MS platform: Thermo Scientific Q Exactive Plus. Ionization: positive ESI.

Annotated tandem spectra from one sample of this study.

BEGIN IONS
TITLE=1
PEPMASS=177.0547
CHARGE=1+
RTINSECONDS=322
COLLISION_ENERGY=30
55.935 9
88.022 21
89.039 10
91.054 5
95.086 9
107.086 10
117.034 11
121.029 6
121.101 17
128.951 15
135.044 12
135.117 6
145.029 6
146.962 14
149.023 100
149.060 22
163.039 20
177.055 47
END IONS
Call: Ion formula C10H9O3+; adduct and structure open. Confidence 0.99.
Ranked candidates for C10H10O4 [M+H-H2O]+: 7% IsoFerulic acid, COc1ccc(C=CC(=O)O)cc1O; 6% Monoethyl phthalate, CCOC(=O)c1ccccc1C(=O)O; 5% Methyl caffeate, COC(=O)C=Cc1ccc(O)c(O)c1; 82% none of these
Assigned peaks: 89.039 C7H5+ (C3H4O3 lost); 91.054 C7H7+ (C3H2O3 lost); 117.034 C8H5O+ (C2H4O2 lost); 121.029 C7H5O2+ (C3H4O lost); 135.044 C8H7O2+ (C2H2O lost); 145.029 C9H5O2+ (CH4O lost); 149.023 C8H5O3+ (C2H4 lost); 149.060 C9H9O2+ (CO lost); 163.039 C9H7O3+ (CH2 lost); 177.055 precursor

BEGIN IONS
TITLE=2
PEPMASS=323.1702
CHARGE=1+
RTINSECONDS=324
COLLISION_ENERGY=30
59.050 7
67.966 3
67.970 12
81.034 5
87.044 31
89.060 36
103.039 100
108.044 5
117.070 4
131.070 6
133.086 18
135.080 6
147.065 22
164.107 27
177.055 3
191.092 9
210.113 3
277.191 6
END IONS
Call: Ion formula C14H27O8+; adduct and structure open. Confidence 1.00.
Ranked candidates for C14H26O8 [M+H]+: 43% 1,4,7,10,13,16,19-heptaoxacyclohenicosan-2-one, O=C1COCCOCCOCCOCCOCCOCCO1; 57% none of these
Assigned peaks: 59.050 C3H7O+; 81.034 C5H5O+; 87.044 C4H7O2+; 89.060 C4H9O2+; 103.039 C4H7O3+; 131.070 C6H11O3+ (C8H16O5 lost); 135.080 C9H11O+ (C5H16O7 lost); 147.065 C6H11O4+ (C8H16O4 lost); 191.092 C8H15O5+ (C6H12O3 lost)

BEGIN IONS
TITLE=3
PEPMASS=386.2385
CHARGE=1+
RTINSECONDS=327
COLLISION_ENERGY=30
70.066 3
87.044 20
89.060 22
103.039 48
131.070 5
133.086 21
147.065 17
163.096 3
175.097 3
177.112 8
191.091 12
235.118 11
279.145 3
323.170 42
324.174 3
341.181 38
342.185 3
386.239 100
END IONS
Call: Likely formula C16H32O9 ([M+NH4]+, ion C16H36NO9+). Confidence 0.95.
Ranked candidates for C16H32O9 [M+NH4]+: 14% CCOC(=O)COCCOCCOCCOCCOCCOCCO; 86% none of these
Assigned peaks: 87.044 C4H7O2+; 89.060 C4H9O2+; 103.039 C4H7O3+; 131.070 C6H11O3+; 147.065 C6H11O4+; 163.096 C7H15O4+; 175.097 C8H15O4+; 177.112 C8H17O4+; 191.091 C8H15O5+ (C8H21NO4 lost); 323.170 C14H27O8+ (C2H9NO lost); 341.181 C14H29O9+ (C2H7N lost); 386.239 precursor

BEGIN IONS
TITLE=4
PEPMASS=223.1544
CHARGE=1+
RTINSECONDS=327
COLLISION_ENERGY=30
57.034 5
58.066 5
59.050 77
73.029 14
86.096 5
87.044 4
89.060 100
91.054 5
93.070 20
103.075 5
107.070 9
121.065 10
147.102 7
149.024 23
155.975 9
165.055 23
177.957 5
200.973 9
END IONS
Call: Likely formula C10H22O5 ([M+H]+, ion C10H23O5+). Likely class: Organooxygen compounds. Confidence 0.96.
Ranked candidates for C10H22O5 [M+H]+: 13% CC(O)COC(C)COCCOCCO (in silico); 4% 2-[2-[2-(2-hydroxyethoxy)ethoxy]propoxy]propan-1-ol, CC(CO)OCC(C)OCCOCCO; 4% Tetraglyme, COCCOCCOCCOCCOC; 79% none of these
Assigned peaks: 57.034 C3H5O+ (C7H18O4 lost); 59.050 C3H7O+ (C7H16O4 lost); 73.029 C3H5O2+ (C7H18O3 lost); 87.044 C4H7O2+ (C6H16O3 lost); 89.060 C4H9O2+ (C6H14O3 lost); 91.054 C7H7+ (C3H16O5 lost); 93.070 C7H9+ (C3H14O5 lost); 103.075 C5H11O2+ (C5H12O3 lost); 107.070 C4H11O3+ (C6H12O2 lost); 121.065 C8H9O+ (C2H14O4 lost); 147.102 C7H15O3+ (C3H8O2 lost)

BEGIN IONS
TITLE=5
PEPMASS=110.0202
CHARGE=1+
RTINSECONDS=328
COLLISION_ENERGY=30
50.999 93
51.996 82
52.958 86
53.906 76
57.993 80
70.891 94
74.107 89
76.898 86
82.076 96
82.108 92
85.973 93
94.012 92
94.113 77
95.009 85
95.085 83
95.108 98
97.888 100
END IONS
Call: Unknown.

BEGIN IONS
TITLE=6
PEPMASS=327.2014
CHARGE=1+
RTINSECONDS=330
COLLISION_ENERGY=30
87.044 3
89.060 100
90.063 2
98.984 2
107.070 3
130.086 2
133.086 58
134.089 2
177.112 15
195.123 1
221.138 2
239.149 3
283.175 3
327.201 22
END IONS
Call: Ion formula C14H31O8+; adduct and structure open. Likely class: Organooxygen compounds. Confidence 1.00.
Assigned peaks: 89.060 C4H9O2+; 177.112 C8H17O4+ (C6H14O4 lost); 327.201 precursor

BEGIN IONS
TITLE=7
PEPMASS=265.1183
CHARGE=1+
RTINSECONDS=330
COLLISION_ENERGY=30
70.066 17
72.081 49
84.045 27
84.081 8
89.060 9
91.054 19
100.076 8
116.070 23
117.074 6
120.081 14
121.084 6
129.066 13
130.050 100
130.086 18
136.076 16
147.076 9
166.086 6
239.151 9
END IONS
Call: [M+H]+ of C13H16N2O4: Phenylacetylglutamine, NC(=O)CCC(NC(=O)Cc1ccccc1)C(=O)O. Likely class: Carboxylic acids and derivatives. Confidence 0.91.
Ranked candidates for C13H16N2O4 [M+H]+: 91% Phenylacetylglutamine, NC(=O)CCC(NC(=O)Cc1ccccc1)C(=O)O; 9% none of these
Assigned peaks: 70.066 C4H8N+ (C9H9NO4 lost); 72.081 C4H10N+ (C9H7NO4 lost); 84.045 C4H6NO+ (C9H11NO3 lost); 84.081 C5H10N+ (C8H7NO4 lost); 89.060 C4H9O2+ (C9H8N2O2 lost); 91.054 C7H7+ benzyl/tropylium; 100.076 C5H10NO+ (C8H7NO3 lost); 116.070 C5H10NO2+ (C8H7NO2 lost); 120.081 C8H10N+ (C5H7NO4 lost); 129.066 C5H9N2O2+ (C8H8O2 lost); 130.050 C5H8NO3+ (*C(CCC(N)=O)C(=O)O); 130.086 C6H12NO2+ (C7H5NO2 lost); 136.076 C8H10NO+ (*NC(=O)Cc1ccccc1); 147.076 C5H11N2O3+ (*NC(CCC(N)=O)C(=O)O); 166.086 C9H12NO2+ (C4H5NO2 lost)

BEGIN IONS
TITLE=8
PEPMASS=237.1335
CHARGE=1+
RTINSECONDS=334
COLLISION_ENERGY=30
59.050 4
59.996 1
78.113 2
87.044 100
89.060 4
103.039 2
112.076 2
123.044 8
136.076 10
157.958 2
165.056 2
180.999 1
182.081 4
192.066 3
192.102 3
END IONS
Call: Likely formula C10H20O6 ([M+H]+, ion C10H21O6+). Confidence 0.97.
Assigned peaks: 59.050 C3H7O+ (C7H14O5 lost); 87.044 C4H7O2+ (C6H14O4 lost); 123.044 C7H7O2+ (C3H14O4 lost)

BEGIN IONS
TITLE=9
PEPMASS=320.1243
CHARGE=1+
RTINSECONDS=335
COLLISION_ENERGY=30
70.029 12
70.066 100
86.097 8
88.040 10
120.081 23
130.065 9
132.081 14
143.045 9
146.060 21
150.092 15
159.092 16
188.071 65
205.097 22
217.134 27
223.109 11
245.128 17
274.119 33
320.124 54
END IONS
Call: Likely formula C15H17N3O5 ([M+H]+, ion C15H18N3O5+). Likely class: Carboxylic acids and derivatives. Confidence 0.88.
Ranked candidates for C15H17N3O5 [M+H]+: 21% aspartyltryptophan, NC(CC(=O)O)C(=O)NC(Cc1c[nH]c2ccccc12)C(=O)O; 79% none of these
Assigned peaks: 70.029 C3H4NO+; 70.066 C4H8N+; 86.097 C5H12N+; 88.040 C3H6NO2+; 120.081 C8H10N+; 130.065 C9H8N+ (C6H10N2O5 lost); 132.081 C9H10N+ (C6H8N2O5 lost); 143.045 C5H7N2O3+ (C10H11NO2 lost); 146.060 C9H8NO+ (C6H10N2O4 lost); 150.092 C9H12NO+ (C6H6N2O4 lost); 159.092 C10H11N2+ (C5H7NO5 lost); 188.071 C11H10NO2+ (C4H8N2O3 lost); 205.097 C11H13N2O2+ (C4H5NO3 lost); 217.134 C13H17N2O+ (C2HNO4 lost); 223.109 C11H15N2O3+ (C4H3NO2 lost); 245.128 C14H17N2O2+ (CHNO3 lost); 274.119 C14H16N3O3+ (CH2O2 lost); 320.124 precursor

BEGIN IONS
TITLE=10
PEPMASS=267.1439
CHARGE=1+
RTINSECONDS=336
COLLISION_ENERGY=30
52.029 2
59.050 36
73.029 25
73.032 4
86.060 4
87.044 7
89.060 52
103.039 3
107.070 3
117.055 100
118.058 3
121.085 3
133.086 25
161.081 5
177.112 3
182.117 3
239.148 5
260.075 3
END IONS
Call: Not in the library, but it fragments like 2,5,8,11,14-Pentaoxahexadecan-16-ol (COCCOCCOCCOCCOCCO) offset by +13.9793 = +O -H2. Formula C11H22O7, [M+H]+. The scaffold is a hypothesis.
Assigned peaks: 59.050 C3H7O+; 73.029 C3H5O2+ (C8H18O5 lost); 87.044 C4H7O2+ (C7H16O5 lost); 89.060 C4H9O2+ (C7H14O5 lost); 103.039 C4H7O3+ (C7H16O4 lost); 117.055 C5H9O3+ (C6H14O4 lost); 161.081 C7H13O4+ (C4H10O3 lost); 177.112 C8H17O4+ (C3H6O3 lost)

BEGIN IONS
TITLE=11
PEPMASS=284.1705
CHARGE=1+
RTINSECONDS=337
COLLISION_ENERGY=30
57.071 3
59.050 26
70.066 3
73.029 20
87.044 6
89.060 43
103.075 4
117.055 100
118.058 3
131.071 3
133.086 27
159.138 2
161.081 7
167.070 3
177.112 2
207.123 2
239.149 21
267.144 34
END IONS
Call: Ion formula C11H26NO7+; adduct and structure open. Confidence 1.00.
Assigned peaks: 59.050 C3H7O+; 73.029 C3H5O2+; 87.044 C4H7O2+ (C7H19NO5 lost); 89.060 C4H9O2+ (C7H17NO5 lost); 117.055 C5H9O3+ (C6H17NO4 lost); 239.149 C10H23O6+ (CH3NO lost); 267.144 C11H23O7+ (NH3 lost)

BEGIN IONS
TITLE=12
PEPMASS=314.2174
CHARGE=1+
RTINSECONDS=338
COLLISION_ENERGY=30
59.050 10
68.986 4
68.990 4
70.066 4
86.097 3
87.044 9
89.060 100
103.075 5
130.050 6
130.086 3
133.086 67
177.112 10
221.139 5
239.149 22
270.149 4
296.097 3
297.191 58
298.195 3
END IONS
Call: Likely formula C13H28O7 ([M+NH4]+, ion C13H32NO7+). Likely class: Organooxygen compounds. Confidence 0.98.
Ranked candidates for C13H28O7 [M+NH4]+: 30% hexaethylene glycol monomethyl ether, COCCOCCOCCOCCOCCOCCO; 25% OCCCOCCOCCOCCOCCOCCO; 7% CC(O)COCCOCCOCCOCCOCCO; 38% none of these
Assigned peaks: 59.050 C3H7O+; 87.044 C4H7O2+; 89.060 C4H9O2+; 103.075 C5H11O2+; 221.139 C10H21O5+ (C3H11NO2 lost); 239.149 C10H23O6+ (C3H9NO lost); 297.191 C13H29O7+ (NH3 lost)

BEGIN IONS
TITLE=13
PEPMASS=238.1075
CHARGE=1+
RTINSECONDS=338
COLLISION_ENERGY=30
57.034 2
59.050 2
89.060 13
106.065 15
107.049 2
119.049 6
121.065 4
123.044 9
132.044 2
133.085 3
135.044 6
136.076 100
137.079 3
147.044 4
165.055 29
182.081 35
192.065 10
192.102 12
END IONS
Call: Level 2: C12H15NO4 | [M+H]+ | c1cc(CC(NC(=O)CC)C(=O)O)ccc1O No standard was run, so an isomer is possible.
Assigned peaks: 57.034 C3H5O+ (C9H11NO3 lost); 89.060 C4H9O2+ (C8H7NO2 lost); 119.049 C8H7O+ (C4H9NO3 lost); 121.065 C8H9O+ (C4H7NO3 lost); 123.044 C7H7O2+ (C5H9NO2 lost); 136.076 C8H10NO+ tyrosine immonium; 147.044 C9H7O2+ (C3H9NO2 lost); 165.055 C9H9O3+ (*C(Cc1ccc(O)cc1)C(=O)O); 182.081 C9H12NO3+ (*NC(Cc1ccc(O)cc1)C(=O)O); 192.102 C11H14NO2+ (CH2O2 lost)

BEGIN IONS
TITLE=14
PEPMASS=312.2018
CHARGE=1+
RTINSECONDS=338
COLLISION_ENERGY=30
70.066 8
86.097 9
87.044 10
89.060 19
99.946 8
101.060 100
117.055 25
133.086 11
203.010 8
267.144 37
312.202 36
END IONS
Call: Ion formula C13H30NO7+; adduct and structure open. Confidence 1.00.
Assigned peaks: 87.044 C4H7O2+; 89.060 C4H9O2+; 101.060 C5H9O2+; 117.055 C5H9O3+ (C8H21NO4 lost); 267.144 C11H23O7+ (C2H7N lost); 312.202 precursor

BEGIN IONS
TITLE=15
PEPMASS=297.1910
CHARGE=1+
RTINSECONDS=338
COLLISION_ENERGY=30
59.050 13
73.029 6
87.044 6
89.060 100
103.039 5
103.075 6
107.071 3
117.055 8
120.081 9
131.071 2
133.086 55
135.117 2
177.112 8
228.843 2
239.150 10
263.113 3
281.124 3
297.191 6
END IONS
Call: Ion formula C13H29O7+; adduct and structure open. Confidence 1.00.
Assigned peaks: 59.050 C3H7O+; 73.029 C3H5O2+; 87.044 C4H7O2+; 89.060 C4H9O2+; 103.039 C4H7O3+ (C9H22O4 lost); 103.075 C5H11O2+ (C8H18O5 lost); 117.055 C5H9O3+ (C8H20O4 lost); 177.112 C8H17O4+ (C5H12O3 lost); 239.150 C10H23O6+ (C3H6O lost); 297.191 precursor

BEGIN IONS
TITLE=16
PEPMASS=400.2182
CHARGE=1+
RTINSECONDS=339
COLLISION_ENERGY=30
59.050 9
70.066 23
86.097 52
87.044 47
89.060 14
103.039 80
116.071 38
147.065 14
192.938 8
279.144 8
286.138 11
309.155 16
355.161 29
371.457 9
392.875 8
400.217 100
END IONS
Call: Best ion formula, uncertain: C16H34NO10+. Likely class: Carboxylic acids and derivatives. Confidence 0.75.
Assigned peaks: 59.050 C3H7O+; 87.044 C4H7O2+; 89.060 C4H9O2+; 103.039 C4H7O3+; 147.065 C6H11O4+; 279.144 C12H23O7+ (C4H11NO3 lost); 309.155 C13H25O8+ (C3H9NO2 lost); 355.161 C14H27O10+ (C2H7N lost); 400.217 precursor

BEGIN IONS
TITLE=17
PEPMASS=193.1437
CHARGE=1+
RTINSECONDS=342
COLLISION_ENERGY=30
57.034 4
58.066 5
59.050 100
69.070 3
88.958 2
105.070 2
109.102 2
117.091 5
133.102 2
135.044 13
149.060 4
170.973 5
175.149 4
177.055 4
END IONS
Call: Likely formula C9H20O4 ([M+H]+, ion C9H21O4+). Likely class: Organooxygen compounds. Confidence 0.98.
Ranked candidates for C9H20O4 [M+H]+: 34% 2-[2-(2-hydroxypropoxy)propoxy]propan-1-ol, CC(O)COC(C)COC(C)CO; 28% 3-[3-(3-hydroxypropoxy)propoxy]propan-1-ol, OCCCOCCCOCCCO; 5% 1-[2-(2-hydroxypropoxy)propoxy]propan-2-ol, CC(O)COCC(C)OCC(C)O; 33% none of these
Assigned peaks: 59.050 C3H7O+ (C6H14O3 lost); 117.091 C6H13O2+ (C3H8O2 lost)

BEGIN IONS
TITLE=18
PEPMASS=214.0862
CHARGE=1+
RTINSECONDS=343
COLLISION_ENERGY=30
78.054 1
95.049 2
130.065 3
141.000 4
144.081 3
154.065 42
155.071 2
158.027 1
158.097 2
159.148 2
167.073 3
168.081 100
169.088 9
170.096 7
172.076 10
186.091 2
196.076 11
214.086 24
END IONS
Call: Ion formula C13H12NO2+; adduct and structure open. Confidence 1.00.
Assigned peaks: 154.065 C11H8N+ (C2H4O2 lost); 168.081 C12H10N+ (CH2O2 lost); 170.096 C12H12N+ (CO2 lost); 172.076 C11H10NO+ (C2H2O lost); 196.076 C13H10NO+ (H2O lost); 214.086 precursor

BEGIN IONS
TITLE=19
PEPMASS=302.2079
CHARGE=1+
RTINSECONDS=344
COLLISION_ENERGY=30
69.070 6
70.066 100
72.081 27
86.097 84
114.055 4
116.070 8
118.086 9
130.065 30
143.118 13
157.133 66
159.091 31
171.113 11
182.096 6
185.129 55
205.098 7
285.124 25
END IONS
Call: Likely formula C14H27N3O4 ([M+H]+, ion C14H28N3O4+). Confidence 0.95.
Assigned peaks: 69.070 C5H9+; 70.066 C4H8N+; 72.081 C4H10N+; 86.097 C5H12N+; 114.055 C5H8NO2+ (C9H20N2O2 lost); 116.070 C5H10NO2+ (C9H18N2O2 lost); 118.086 C5H12NO2+ (C9H16N2O2 lost); 130.065 C9H8N+ (C5H20N2O4 lost); 143.118 C7H15N2O+ (C7H13NO3 lost); 157.133 C8H17N2O+ (C6H11NO3 lost); 159.091 C10H11N2+ (C4H17NO4 lost); 171.113 C8H15N2O2+ (C6H13NO2 lost); 185.129 C9H17N2O2+ (C5H11NO2 lost)

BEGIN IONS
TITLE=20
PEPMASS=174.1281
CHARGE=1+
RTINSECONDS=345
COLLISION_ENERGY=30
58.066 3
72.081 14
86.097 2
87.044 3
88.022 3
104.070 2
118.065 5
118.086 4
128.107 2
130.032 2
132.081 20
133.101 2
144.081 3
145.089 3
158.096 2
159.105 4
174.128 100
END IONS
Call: Likely formula C12H15N ([M+H]+, ion C12H16N+). Confidence 0.77.
Ranked candidates for C12H15N [M+H]+: 30% 2,2,4-Trimethyl-1,2-dihydroquinoline, CC1=CC(C)(C)Nc2ccccc21; 70% none of these
Assigned peaks: 58.066 C3H8N+ (C9H8 lost); 72.081 C4H10N+ (C8H6 lost); 86.097 C5H12N+ (C7H4 lost); 118.065 C8H8N+ (C4H8 lost); 132.081 C9H10N+ (C3H6 lost); 144.081 C10H10N+ (C2H6 lost); 145.089 C10H11N+•; 158.096 C11H12N+ (CH4 lost); 159.105 C11H13N+•; 174.128 precursor

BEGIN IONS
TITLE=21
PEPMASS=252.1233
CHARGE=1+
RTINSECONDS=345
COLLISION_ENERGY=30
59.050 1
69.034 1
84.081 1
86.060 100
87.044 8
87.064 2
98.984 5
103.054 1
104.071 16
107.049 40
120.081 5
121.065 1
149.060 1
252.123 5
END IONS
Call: Likely formula C13H17NO4 ([M+H]+, ion C13H18NO4+). Likely class: Carboxylic acids and derivatives. Confidence 0.98.
Ranked candidates for C13H17NO4 [M+H]+: 21% O=C(O)CCCNC(=O)CCc1ccc(O)cc1 (in silico); 79% none of these
Assigned peaks: 86.060 C4H8NO+ (C9H10O3 lost); 87.044 C4H7O2+ (C9H11NO2 lost); 104.071 C4H10NO2+ (C9H8O2 lost); 107.049 C7H7O+ (C6H11NO3 lost); 120.081 C8H10N+ (C5H8O4 lost); 252.123 precursor

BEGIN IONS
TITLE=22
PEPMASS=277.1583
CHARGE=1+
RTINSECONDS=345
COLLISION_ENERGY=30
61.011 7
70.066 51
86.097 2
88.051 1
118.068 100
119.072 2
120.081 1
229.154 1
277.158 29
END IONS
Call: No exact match. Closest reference: Met-Leu, CSCCC(N)C(=O)NC(CC(C)C)C(=O)O ([M+H]+ 263.1424), shifted by +14.0157 (+CH2). So [M+H]+ of C12H24N2O3S. Reads as one more CH2 (methylated form or homolog).
Assigned peaks: 61.011 C2H5S+; 70.066 C4H8N+; 86.097 C5H12N+ (C7H13NO3S lost); 118.068 C5H12NS+ (C7H13NO3 lost); 120.081 C8H10N+ (C4H15NO3S lost); 229.154 C11H21N2O3+ (CH4S lost); 277.158 precursor

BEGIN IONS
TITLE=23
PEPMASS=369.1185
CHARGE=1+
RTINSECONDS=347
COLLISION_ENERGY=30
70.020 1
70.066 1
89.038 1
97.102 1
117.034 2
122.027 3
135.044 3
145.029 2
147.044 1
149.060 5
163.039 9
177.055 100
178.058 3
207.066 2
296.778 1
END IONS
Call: [M+H]+ of Methyl chlorogenate (C17H20O9); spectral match. COC(=O)C1(O)CC(O)C(O)C(OC(=O)C=Cc2ccc(O)c(O)c2)C1 Ambiguous: 1,3,5-trihydroxy-4-[(E)-3-(3-hydroxy-4-methoxyphenyl)prop-2-enoyl]oxycyclohexane-1-carboxylic acid (COc1ccc(C=CC(=O)OC2C(O)CC(O)(C(=O)O)CC2O)cc1O) fits too. Class: Organic oxygen compounds / Organooxygen compounds.
Assigned peaks: 117.034 C8H5O+; 135.044 C8H7O2+; 145.029 C9H5O2+; 149.060 C9H9O2+; 163.039 C9H7O3+; 177.055 C10H9O3+ (C7H12O6 lost); 207.066 C11H11O4+ (C6H10O5 lost)

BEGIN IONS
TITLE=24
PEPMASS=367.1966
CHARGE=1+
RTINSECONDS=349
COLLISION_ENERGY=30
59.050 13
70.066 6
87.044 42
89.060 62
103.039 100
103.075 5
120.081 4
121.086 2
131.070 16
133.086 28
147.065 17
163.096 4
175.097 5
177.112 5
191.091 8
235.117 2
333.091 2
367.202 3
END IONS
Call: Likely formula C16H30O9 ([M+H]+, ion C16H31O9+). Confidence 0.93.
Ranked candidates for C16H30O9 [M+H]+: 17% O=C1COCCOCCOCCOCCOCCOCCOCCO1 (in silico); 83% none of these
Assigned peaks: 59.050 C3H7O+; 87.044 C4H7O2+; 89.060 C4H9O2+; 103.039 C4H7O3+; 103.075 C5H11O2+; 131.070 C6H11O3+; 147.065 C6H11O4+; 175.097 C8H15O4+ (C8H16O5 lost); 177.112 C8H17O4+ (C8H14O5 lost); 191.091 C8H15O5+ (C8H16O4 lost)

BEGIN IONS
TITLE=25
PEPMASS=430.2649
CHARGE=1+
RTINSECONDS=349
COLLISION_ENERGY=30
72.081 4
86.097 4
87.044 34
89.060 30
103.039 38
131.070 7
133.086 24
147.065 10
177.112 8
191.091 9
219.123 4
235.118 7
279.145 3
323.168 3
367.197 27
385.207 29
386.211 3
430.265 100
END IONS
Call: Likely formula C18H36O10 ([M+NH4]+, ion C18H40NO10+). Confidence 0.92.
Ranked candidates for C18H36O10 [M+NH4]+: 35% CCOC(=O)COCCOCCOCCOCCOCCOCCOCCO; 13% COC(=O)CCOCCOCCOCCOCCOCCOCCOCCO; 52% none of these
Assigned peaks: 87.044 C4H7O2+; 89.060 C4H9O2+; 103.039 C4H7O3+; 131.070 C6H11O3+; 147.065 C6H11O4+; 177.112 C8H17O4+; 191.091 C8H15O5+; 219.123 C10H19O5+; 235.118 C10H19O6+ (C8H21NO4 lost); 367.197 C16H31O9+ (C2H9NO lost); 385.207 C16H33O10+ (C2H7N lost); 430.265 precursor

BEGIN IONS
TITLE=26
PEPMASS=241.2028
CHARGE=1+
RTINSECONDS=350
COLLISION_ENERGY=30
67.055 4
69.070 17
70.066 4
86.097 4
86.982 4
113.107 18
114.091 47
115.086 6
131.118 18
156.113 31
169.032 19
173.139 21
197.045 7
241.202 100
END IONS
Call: Likely formula C12H24N4O ([M+H]+, ion C12H25N4O+). Likely class: Carboxylic acids and derivatives. Confidence 0.96.
Ranked candidates for C12H24N4O [M+H]+: 29% CC(=O)NCCCCNC(N)=NCC=C(C)C; 24% CC(=O)NCCCCN(CC=C(C)C)C(=N)N; 47% none of these
Assigned peaks: 67.055 C5H7+ (C7H18N4O lost); 69.070 C5H9+ (C7H16N4O lost); 70.066 C4H8N+ (C8H17N3O lost); 86.097 C5H12N+ (C7H13N3O lost); 113.107 C6H13N2+ (C6H12N2O lost); 114.091 C6H12NO+ (C6H13N3 lost); 115.086 C5H11N2O+ (C7H14N2 lost); 131.118 C6H15N2O+ (C6H10N2 lost); 156.113 C7H14N3O+ (C5H11N lost); 173.139 C7H17N4O+ (C5H8 lost); 241.202 precursor

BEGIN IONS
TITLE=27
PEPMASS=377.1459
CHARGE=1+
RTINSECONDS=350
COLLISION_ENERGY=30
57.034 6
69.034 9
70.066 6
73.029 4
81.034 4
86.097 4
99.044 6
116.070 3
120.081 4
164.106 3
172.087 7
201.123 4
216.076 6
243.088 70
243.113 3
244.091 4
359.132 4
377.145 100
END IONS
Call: Tentative: Riboflavin (C17H20N4O6, [M+H]+), Cc1cc2nc3c(O)nc(=O)nc-3n(CC(O)C(O)C(O)CO)c2cc1C, or a close isomer. (Organoheterocyclic compounds / Pteridines and derivatives).
Assigned peaks: 57.034 C3H5O+; 69.034 C4H5O+; 73.029 C3H5O2+; 81.034 C5H5O+; 99.044 C5H7O2+; 172.087 C10H10N3+; 216.076 C11H10N3O2+ (C6H11NO4 lost); 243.088 C12H11N4O2+ (C5H10O4 lost); 377.145 precursor

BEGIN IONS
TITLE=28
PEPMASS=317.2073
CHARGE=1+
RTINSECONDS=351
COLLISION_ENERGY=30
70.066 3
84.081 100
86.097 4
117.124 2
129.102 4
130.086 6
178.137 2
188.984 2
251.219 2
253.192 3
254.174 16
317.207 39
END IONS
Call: Likely formula C15H28N2O5 ([M+H]+, ion C15H29N2O5+). Likely class: Carboxylic acids and derivatives. Confidence 0.99.
Ranked candidates for C15H28N2O5 [M+H]+: 34% 9-[[(5S)-5-amino-5-carboxypentyl]amino]-9-oxononanoic acid, NC(CCCCNC(=O)CCCCCCCC(=O)O)C(=O)O; 13% 9-[[(1S)-5-amino-1-carboxypentyl]amino]-9-oxononanoic acid, NCCCCC(NC(=O)CCCCCCCC(=O)O)C(=O)O (in silico); 53% none of these
Assigned peaks: 84.081 C5H10N+; 86.097 C5H12N+; 130.086 C6H12NO2+ (C9H17NO3 lost); 254.174 C14H24NO3+ (CH5NO2 lost); 317.207 precursor

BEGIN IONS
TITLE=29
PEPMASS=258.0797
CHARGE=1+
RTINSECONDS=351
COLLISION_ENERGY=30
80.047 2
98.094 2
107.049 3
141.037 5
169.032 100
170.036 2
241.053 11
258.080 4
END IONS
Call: Ion formula C11H16NO4S+; adduct and structure open. Confidence 0.97.
Assigned peaks: 141.037 C7H9OS+ (C4H7NO3 lost); 169.032 C8H9O2S+ (C3H7NO2 lost); 241.053 C11H13O4S+ (NH3 lost); 258.080 precursor
